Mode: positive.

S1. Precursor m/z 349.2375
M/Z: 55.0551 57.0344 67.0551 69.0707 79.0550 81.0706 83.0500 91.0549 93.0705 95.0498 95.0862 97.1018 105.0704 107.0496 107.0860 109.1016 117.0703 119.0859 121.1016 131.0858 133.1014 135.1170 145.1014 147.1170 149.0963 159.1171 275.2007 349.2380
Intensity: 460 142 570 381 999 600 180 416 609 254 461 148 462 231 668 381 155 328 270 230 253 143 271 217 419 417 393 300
ion: [C4H7+] [C3H5O+] [C5H7+] [C5H9+] [C6H7+] [C6H9+] [C5H7O+] [C7H7+] [C7H9+] [C6H7O+] [C7H11+] [C7H13+] [C8H9+] [C7H7O+] [C8H11+] [C8H13+] [C9H9+] [C9H11+] [C9H13+] [C10H11+] [C10H13+] [C10H15+] [C11H13+] [C11H15+] [C10H13O+] [C12H15+] [C18H27O2+ (C3H6O2 lost)] [C21H33O4+ (precursor)]
-> Ion formula C21H33O4+; adduct and structure open. (p = 1.00). CE 27.5.
Chance of each structure for C21H34O5 [M+H-H2O]+: CCC=CCC1C(=O)C=CC1CCCCCCCC(=O)OCC(O)CO, p=38%; other, p=62%

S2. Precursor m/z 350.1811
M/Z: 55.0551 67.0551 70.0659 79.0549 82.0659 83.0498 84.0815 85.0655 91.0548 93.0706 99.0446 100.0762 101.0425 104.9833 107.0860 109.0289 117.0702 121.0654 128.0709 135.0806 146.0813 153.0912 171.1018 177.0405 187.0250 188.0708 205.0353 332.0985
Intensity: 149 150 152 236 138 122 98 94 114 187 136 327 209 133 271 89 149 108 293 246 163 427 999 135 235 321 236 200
ion: [C4H7+] [C5H7+] - [C6H7+] - [C5H7O+] - [C5H9O+] [C7H7+] [C7H9+] [C5H7O2+] - - - [C8H11+] [C6H5O2+] [C9H9+] [C8H9O+] - [C9H11O+] - [C9H13O2+] [C9H15O3+] [C6H9O6+] [C7H7O6+] [C11H10NO2+] [C7H9O7+] -
-> Ion formula C15H28NO8+; adduct and structure open. (p = 0.98). CE 27.5.

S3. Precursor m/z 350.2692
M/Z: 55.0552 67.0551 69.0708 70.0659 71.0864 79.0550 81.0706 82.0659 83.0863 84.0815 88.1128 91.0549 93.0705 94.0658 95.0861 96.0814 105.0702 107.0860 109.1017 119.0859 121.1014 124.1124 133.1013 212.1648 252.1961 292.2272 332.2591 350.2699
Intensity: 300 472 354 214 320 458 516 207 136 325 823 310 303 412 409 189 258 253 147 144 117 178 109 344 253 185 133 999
ion: [C4H7+] [C5H7+] [C5H9+] [C4H8N+] [C5H11+] [C6H7+] [C6H9+] [C5H8N+] [C6H11+] [C5H10N+] [C5H14N+] [C7H7+] [C7H9+] [C6H8N+] [C7H11+] [C6H10N+] [C8H9+] [C8H11+] [C8H13+] [C9H11+] [C9H13+] [C8H14N+] [C10H13+] [C12H22NO2+] [C15H26NO2+ (C6H10O lost)] [C18H30NO2+ (C3H6O lost)] [C21H34NO2+ (H2O lost)] [C21H36NO3+ (precursor)]
-> Ion formula C21H36NO3+; adduct and structure open. (p = 0.99). CE 27.5.

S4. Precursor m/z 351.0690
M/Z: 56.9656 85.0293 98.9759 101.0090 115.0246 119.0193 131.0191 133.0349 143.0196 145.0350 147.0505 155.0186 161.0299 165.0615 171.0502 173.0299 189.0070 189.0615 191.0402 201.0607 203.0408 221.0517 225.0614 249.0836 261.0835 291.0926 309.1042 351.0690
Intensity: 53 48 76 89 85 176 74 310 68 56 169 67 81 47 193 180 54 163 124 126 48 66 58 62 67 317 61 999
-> Unknown. CE 27.5.

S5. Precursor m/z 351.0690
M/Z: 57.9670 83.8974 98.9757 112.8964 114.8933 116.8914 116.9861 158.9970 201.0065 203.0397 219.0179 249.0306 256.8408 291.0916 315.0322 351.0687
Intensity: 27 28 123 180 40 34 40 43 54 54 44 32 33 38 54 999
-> Unassigned. CE 27.5.

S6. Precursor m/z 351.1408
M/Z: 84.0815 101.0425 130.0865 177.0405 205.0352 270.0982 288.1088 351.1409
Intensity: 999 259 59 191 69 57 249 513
ion: [C5H10N+] [C5H9S+] [C6H12NO2+] [C7H13OS2+] [C8H13O2S2+] [C13H20NOS2+ (CH7NO3 lost)] [C13H22NO2S2+ (CH5NO2 lost)] [C14H27N2O4S2+ (precursor)]
-> Likely formula C14H26N2O4S2 ([M+H]+, ion C14H27N2O4S2+). (p = 0.93). CE 27.5.

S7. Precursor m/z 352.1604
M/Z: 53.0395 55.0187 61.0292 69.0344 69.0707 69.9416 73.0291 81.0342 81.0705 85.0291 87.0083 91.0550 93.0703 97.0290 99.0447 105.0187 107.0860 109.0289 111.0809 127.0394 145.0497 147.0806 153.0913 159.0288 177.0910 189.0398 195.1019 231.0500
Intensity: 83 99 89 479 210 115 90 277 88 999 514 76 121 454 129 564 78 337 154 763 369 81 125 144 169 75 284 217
ion: [C4H5+] [C3H3O+] [C2H5O2+] [C4H5O+] [C5H9+] - [C3H5O2+] [C5H5O+] [C6H9+] [C4H5O2+] [C3H3O3+] [C7H7+] [C7H9+] [C5H5O2+] [C5H7O2+] [C3H5O4+] [C8H11+] [C6H5O2+] [C7H11O+] [C6H7O3+] [C6H9O4+] [C10H11O+] [C9H13O2+] [C6H7O5+] [C11H13O2+] [C7H9O6+] [C11H15O3+] -
-> Likely formula C14H22O9 ([M+NH4]+, ion C14H26NO9+). (p = 0.95). CE 27.5.
Chance of each structure for C14H22O9 [M+NH4]+: CC(C)=CCOC1OC(COC(=O)CC(=O)O)C(O)C(O)C1O (in silico), p=10%; C=CC(C)(C)OC1OC(COC(=O)CC(=O)O)C(O)C(O)C1O (in silico), p=4%; other, p=86%

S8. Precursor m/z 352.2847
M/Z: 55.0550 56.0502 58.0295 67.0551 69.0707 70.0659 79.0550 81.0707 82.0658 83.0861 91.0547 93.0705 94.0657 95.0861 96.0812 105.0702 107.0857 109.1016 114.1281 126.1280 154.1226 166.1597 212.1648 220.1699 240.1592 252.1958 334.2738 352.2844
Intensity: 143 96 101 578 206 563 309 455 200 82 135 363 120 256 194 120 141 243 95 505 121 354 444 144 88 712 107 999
ion: [C4H7+] [C3H6N+] [C2H4NO+] [C5H7+] [C5H9+] [C4H8N+] [C6H7+] [C6H9+] [C5H8N+] [C6H11+] [C7H7+] [C7H9+] [C6H8N+] [C7H11+] [C6H10N+] [C8H9+] [C8H11+] [C8H13+] [C7H16N+] [C8H16N+] [C9H16NO+] [C11H20N+] [C12H22NO2+] [C14H22NO+] [C13H22NO3+] [C15H26NO2+] - [C21H38NO3+ (precursor)]
-> Ion formula C21H38NO3+; adduct and structure open. (p = 1.00). CE 27.5.

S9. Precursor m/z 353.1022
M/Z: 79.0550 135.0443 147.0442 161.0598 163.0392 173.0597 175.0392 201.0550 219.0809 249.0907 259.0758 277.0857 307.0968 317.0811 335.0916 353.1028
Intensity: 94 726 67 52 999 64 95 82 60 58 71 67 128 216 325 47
ion: [C6H7+] [C8H7O2+] [C9H7O2+] [C10H9O2+] [C9H7O3+] [C11H9O2+] [C10H7O3+] [C12H9O3+] [C16H11O+] [C17H13O2+] [C18H11O2+ (C2H6O4 lost)] [C18H13O3+ (C2H4O3 lost)] [C19H15O4+ (CH2O2 lost)] [C20H13O4+ (2 H2O lost)] [C20H15O5+ (H2O lost)] [C20H17O6+ (precursor)]
-> Ion formula C20H17O6+; adduct and structure open. (p = 1.00). CE 27.5.

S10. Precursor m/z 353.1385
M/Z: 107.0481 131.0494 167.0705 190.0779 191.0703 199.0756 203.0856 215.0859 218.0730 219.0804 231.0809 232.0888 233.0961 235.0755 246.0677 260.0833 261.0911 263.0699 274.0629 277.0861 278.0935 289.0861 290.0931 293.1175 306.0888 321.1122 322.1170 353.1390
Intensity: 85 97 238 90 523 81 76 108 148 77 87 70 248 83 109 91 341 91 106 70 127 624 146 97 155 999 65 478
ion: - [C9H7O+] [C9H11O3+] - [C11H11O3+] [C13H11O2+] [C16H11+] [C17H11+] [C16H10O+•] [C16H11O+] [C17H11O+] - [C17H13O+] [C16H11O2+] [C17H10O2+•] - [C18H13O2+ (C3H8O3 lost)] - [C18H10O3+•] [C18H13O3+ (C3H8O2 lost)] [C18H14O3+•] [C19H13O3+ (C2H8O2 lost)] - [C19H17O3+ (C2H4O2 lost)] [C19H14O4+•] [C20H17O4+ (CH4O lost)] - [C21H21O5+ (precursor)]
-> Ion formula C21H21O5+; adduct and structure open. (p = 1.00). CE 27.5.

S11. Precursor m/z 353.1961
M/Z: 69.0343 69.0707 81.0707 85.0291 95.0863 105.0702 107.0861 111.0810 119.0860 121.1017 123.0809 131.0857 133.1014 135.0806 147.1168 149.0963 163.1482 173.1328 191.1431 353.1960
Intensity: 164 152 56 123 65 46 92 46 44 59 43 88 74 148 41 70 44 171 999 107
ion: [C4H5O+] [C5H9+] [C6H9+] [C4H5O2+] [C7H11+] [C8H9+] [C8H11+] [C7H11O+] [C9H11+] [C9H13+] [C8H11O+] [C10H11+] [C10H13+] [C9H11O+] [C11H15+] [C10H13O+] [C12H19+] [C13H17+] [C13H19O+] [C19H29O6+ (precursor)]
-> Ion formula C19H29O6+; adduct and structure open. (p = 0.99). CE 27.5.

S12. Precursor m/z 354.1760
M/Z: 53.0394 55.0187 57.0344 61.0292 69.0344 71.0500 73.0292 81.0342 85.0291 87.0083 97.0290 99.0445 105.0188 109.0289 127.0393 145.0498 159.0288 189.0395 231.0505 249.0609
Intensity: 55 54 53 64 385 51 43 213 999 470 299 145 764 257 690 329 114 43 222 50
ion: [C4H5+] [C3H3O+] [C3H5O+] [C2H5O2+] [C4H5O+] [C4H7O+] [C3H5O2+] [C5H5O+] [C4H5O2+] [C3H3O3+] [C5H5O2+] [C5H7O2+] [C3H5O4+] [C6H5O2+] [C6H7O3+] [C6H9O4+] [C6H7O5+] [C7H9O6+] - -
-> Likely formula C14H24O9 ([M+NH4]+, ion C14H28NO9+). (p = 0.98). CE 27.5.
Chance of each structure for C14H24O9 [M+NH4]+: CC(C)CCOC1OC(COC(=O)CC(=O)O)C(O)C(O)C1O (in silico), p=7%; CCCCCOC1OC(COC(=O)CC(=O)O)C(O)C(O)C1O (in silico), p=5%; other, p=88%

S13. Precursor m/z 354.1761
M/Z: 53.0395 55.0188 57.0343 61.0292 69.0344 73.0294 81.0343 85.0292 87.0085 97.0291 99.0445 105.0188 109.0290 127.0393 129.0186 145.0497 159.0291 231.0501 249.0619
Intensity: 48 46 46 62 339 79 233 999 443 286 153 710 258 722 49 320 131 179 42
ion: [C4H5+] [C3H3O+] [C3H5O+] [C2H5O2+] [C4H5O+] [C3H5O2+] [C5H5O+] [C4H5O2+] [C3H3O3+] [C5H5O2+] [C5H7O2+] [C3H5O4+] [C6H5O2+] [C6H7O3+] [C5H5O4+] [C6H9O4+] [C6H7O5+] - -
-> Likely formula C14H24O9 ([M+NH4]+, ion C14H28NO9+). Likely class: Fatty Acyls. (p = 0.99). CE 27.5.
Chance of each structure for C14H24O9 [M+NH4]+: CC(C)CCOC1OC(COC(=O)CC(=O)O)C(O)C(O)C1O (in silico), p=7%; CCCCCOC1OC(COC(=O)CC(=O)O)C(O)C(O)C1O (in silico), p=5%; other, p=88%

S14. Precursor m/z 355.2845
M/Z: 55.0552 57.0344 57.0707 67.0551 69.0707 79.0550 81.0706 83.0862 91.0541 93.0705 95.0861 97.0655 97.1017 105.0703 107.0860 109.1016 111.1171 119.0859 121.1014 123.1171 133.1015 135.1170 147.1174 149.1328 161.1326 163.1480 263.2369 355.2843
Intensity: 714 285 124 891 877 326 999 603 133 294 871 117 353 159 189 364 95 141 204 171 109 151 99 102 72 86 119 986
ion: [C4H7+] [C3H5O+] [C4H9+] [C5H7+] [C5H9+] [C6H7+] [C6H9+] [C6H11+] [C7H7+] [C7H9+] [C7H11+] [C6H9O+] [C7H13+] [C8H9+] [C8H11+] [C8H13+] [C8H15+] [C9H11+] [C9H13+] [C9H15+] [C10H13+] [C10H15+] [C11H15+] [C11H17+] [C12H17+] [C12H19+] [C18H31O+ (C3H8O3 lost)] [C21H39O4+ (precursor)]
-> Likely formula C21H38O4 ([M+H]+, ion C21H39O4+). Likely class: Fatty Acyls. (p = 0.94). CE 27.5.

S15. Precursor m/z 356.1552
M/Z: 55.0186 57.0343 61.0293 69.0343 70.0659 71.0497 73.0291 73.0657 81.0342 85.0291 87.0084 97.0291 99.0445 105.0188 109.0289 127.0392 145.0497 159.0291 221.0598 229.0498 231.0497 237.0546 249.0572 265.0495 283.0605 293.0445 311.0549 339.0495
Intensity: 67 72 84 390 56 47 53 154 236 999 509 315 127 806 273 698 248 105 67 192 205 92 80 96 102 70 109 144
ion: [C3H3O+] [C3H5O+] [C2H5O2+] [C4H5O+] - [C4H7O+] [C3H5O2+] [C4H9O+] [C5H5O+] [C4H5O2+] [C3H3O3+] [C5H5O2+] [C5H7O2+] [C3H5O4+] [C6H5O2+] [C6H7O3+] [C6H9O4+] [C6H7O5+] - - - - - - - - - -
-> Likely formula C13H22O10 ([M+NH4]+, ion C13H26NO10+). (p = 0.98). CE 27.5.

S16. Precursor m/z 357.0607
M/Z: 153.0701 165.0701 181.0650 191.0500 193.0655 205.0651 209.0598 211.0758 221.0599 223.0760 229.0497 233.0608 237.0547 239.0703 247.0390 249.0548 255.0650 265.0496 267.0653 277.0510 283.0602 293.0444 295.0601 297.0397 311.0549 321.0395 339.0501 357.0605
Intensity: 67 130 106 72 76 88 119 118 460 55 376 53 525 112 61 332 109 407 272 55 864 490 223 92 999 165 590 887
ion: [C12H9+] [C13H9+] [C13H9O+] - [C14H9O+] [C15H9O+] [C14H9O2+] [C14H11O2+] [C15H9O2+] [C15H11O2+] [C13H9O4+] [C16H9O2+] [C15H9O3+] [C15H11O3+] - [C16H9O3+] [C15H11O4+] [C16H9O4+ (C2H4O4 lost)] [C16H11O4+ (C2H2O4 lost)] [C17H9O4+ (CH4O4 lost)] [C16H11O5+ (C2H2O3 lost)] [C17H9O5+ (CH2O2 + H2O lost)] [C17H11O5+ (CH2O3 lost)] [C16H9O6+ (C2H4O2 lost)] [C17H11O6+ (CH2O2 lost)] - [C18H11O7+ (H2O lost)] [C18H13O8+ (precursor)]
-> Likely formula C18H12O8 ([M+H]+, ion C18H13O8+). (p = 0.99). CE 27.5.

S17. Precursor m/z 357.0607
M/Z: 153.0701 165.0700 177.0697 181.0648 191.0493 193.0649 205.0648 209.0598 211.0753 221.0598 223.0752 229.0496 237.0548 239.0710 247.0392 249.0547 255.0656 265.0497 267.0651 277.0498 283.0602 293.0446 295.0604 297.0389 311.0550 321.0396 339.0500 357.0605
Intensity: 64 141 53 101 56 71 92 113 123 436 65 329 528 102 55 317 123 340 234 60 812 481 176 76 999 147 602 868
ion: [C12H9+] [C13H9+] [C14H9+] [C13H9O+] - [C14H9O+] [C15H9O+] [C14H9O2+] [C14H11O2+] [C15H9O2+] [C15H11O2+] [C13H9O4+] [C15H9O3+] [C15H11O3+] - [C16H9O3+] [C15H11O4+] [C16H9O4+ (C2H4O4 lost)] [C16H11O4+ (C2H2O4 lost)] [C17H9O4+ (CH4O4 lost)] [C16H11O5+ (C2H2O3 lost)] [C17H9O5+ (CH2O2 + H2O lost)] [C17H11O5+ (CH2O3 lost)] - [C17H11O6+ (CH2O2 lost)] - [C18H11O7+ (H2O lost)] [C18H13O8+ (precursor)]
-> Likely formula C18H12O8 ([M+H]+, ion C18H13O8+). (p = 0.99). CE 27.5.

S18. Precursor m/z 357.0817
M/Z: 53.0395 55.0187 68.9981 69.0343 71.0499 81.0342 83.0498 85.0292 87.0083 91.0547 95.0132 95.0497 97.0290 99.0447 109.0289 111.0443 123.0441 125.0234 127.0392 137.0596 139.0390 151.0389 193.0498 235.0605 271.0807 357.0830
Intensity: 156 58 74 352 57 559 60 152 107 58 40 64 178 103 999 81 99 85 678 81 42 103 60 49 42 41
ion: [C4H5+] [C3H3O+] [C3HO2+] [C4H5O+] [C4H7O+] [C5H5O+] [C5H7O+] [C4H5O2+] [C3H3O3+] [C7H7+] [C5H3O2+] [C6H7O+] [C5H5O2+] [C5H7O2+] [C6H5O2+] [C6H7O2+] [C7H7O2+] [C6H5O3+] [C6H7O3+] [C8H9O2+] [C7H7O3+] [C8H7O3+] [C10H9O4+] [C12H11O5+] - [C15H17O10+ (precursor)]
-> Ion formula C15H17O10+; adduct and structure open. (p = 0.95). CE 27.5.

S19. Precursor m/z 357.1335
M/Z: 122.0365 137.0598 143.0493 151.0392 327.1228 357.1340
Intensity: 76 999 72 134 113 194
ion: - [C8H9O2+] [C10H7O+] [C8H7O3+] [C19H19O5+ (CH2O lost)] [C20H21O6+ (precursor)]
-> Ion formula C20H21O6+; adduct and structure open. (p = 1.00). CE 27.5.
Chance of each structure: Pluviatilol, COc1cc(C2OCC3C(c4ccc5c(c4)OCO5)OCC23)ccc1O as [M+H]+, p=30%; 6-hydroxypinoresinol, COc1cc(C2OCC3C2COC3(O)c2ccc(O)c(OC)c2)ccc1O as [M+H-H2O]+, p=22%; 4alpha-hydroxypinoresinol, COc1cc(C2OC(O)C3C(c4ccc(O)c(OC)c4)OCC23)ccc1O as [M+H-H2O]+, p=8%; COc1cc(C2OCC3(OC3c3ccc(O)c(OC)c3)C2CO)ccc1O as [M+H-H2O]+, p=5%; other, p=35%

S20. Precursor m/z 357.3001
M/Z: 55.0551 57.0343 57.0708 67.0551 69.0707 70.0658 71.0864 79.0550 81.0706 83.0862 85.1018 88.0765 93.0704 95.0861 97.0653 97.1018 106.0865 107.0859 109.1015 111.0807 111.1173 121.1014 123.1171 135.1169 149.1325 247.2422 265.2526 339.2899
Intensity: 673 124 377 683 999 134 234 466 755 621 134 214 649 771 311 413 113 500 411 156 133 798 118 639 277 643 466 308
ion: [C4H7+] [C3H5O+] [C4H9+] [C5H7+] [C5H9+] - [C5H11+] [C6H7+] [C6H9+] [C6H11+] [C6H13+] - [C7H9+] [C7H11+] [C6H9O+] [C7H13+] - [C8H11+] [C8H13+] [C7H11O+] [C8H15+] [C9H13+] [C9H15+] [C10H15+] [C11H17+] [C18H31+] [C18H33O+ (C3H8O3 lost)] [C21H39O3+ (H2O lost)]
-> Lipid MG 18:1 (C21H40O4, [M+H]+), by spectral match. (monoacylglycerol). CE 27.5.

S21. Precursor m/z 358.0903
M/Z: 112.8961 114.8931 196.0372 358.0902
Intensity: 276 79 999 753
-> Unassigned. CE 27.5.

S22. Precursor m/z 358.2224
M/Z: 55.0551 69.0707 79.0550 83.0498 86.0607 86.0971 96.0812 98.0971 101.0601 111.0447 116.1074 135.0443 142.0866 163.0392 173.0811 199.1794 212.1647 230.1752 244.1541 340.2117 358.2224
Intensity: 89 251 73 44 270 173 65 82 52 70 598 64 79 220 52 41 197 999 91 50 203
ion: [C4H7+] [C5H9+] [C6H7+] [C5H7O+] [C4H8NO+] [C5H12N+] [C6H10N+] [C6H12N+] [C5H9O2+] [C6H7O2+] [C6H14NO+] [C8H7O2+] [C7H12NO2+] [C9H7O3+] [C8H13O4+] - [C12H22NO2+] [C12H24NO3+] [C12H22NO4+] [C18H30NO5+ (H2O lost)] [C18H32NO6+ (precursor)]
-> Ion formula C18H32NO6+; adduct and structure open. (p = 0.99). CE 27.5.

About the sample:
Study organism: Perilla frutescens
Mass spectrometer: Q Exactive
Data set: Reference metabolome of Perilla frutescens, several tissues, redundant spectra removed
